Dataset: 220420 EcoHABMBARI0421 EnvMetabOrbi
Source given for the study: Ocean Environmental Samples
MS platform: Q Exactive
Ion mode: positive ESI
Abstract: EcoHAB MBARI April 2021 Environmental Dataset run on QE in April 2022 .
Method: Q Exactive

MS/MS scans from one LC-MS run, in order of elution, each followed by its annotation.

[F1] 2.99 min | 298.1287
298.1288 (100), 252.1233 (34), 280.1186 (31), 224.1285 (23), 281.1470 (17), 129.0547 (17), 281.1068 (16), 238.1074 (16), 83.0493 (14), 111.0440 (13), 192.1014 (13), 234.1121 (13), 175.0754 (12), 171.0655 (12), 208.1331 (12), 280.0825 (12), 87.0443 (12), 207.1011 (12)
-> Ion formula C14H20NO6+; adduct and structure open.
Annotated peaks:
83.0493 C5H7O+
87.0443 C4H7O2+
111.0440 C6H7O2+
129.0547 C6H9O3+
171.0655 C8H11O4+
175.0754 C11H11O2+
192.1014 C11H14NO2+
207.1011 C12H15O3+ loss of C2H5NO3
208.1331 C12H18NO2+ loss of C2H2O4
224.1285 C12H18NO3+ loss of C2H2O3
234.1121 C13H16NO3+ loss of CH2O2 + H2O
238.1074 C12H16NO4+ loss of C2H4O2
252.1233 C13H18NO4+ loss of CH2O2
280.1186 C14H18NO5+ loss of H2O
298.1288 C14H20NO6+ (precursor)

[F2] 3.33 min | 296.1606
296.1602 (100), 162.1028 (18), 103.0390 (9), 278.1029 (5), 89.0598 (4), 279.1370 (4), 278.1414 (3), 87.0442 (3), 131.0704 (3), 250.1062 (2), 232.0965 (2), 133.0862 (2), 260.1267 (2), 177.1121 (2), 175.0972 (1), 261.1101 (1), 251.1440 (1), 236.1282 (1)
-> Best ion formula, uncertain: C14H22N3O4+. This ion alone may not settle the call.
Annotated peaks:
87.0442 C4H7O2+
103.0390 C4H7O3+
131.0704 C6H11O3+
162.1028 C9H12N3+
175.0972 C8H15O4+
232.0965 C13H14NO3+ loss of CH8N2O
236.1282 C13H18NO3+ loss of CH4N2O
296.1602 C14H22N3O4+ (precursor)

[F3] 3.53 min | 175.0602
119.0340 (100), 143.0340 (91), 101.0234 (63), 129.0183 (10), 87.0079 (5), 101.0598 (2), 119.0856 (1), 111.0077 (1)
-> Ion formula C7H11O5+; adduct and structure open. Class: Keto acids and derivatives.
Annotated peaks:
87.0079 C3H3O3+ loss of C4H8O2
101.0234 C4H5O3+ loss of C3H6O2
119.0340 C4H7O4+ loss of C3H4O
129.0183 C5H5O4+ loss of C2H6O
143.0340 C6H7O4+ loss of CH4O
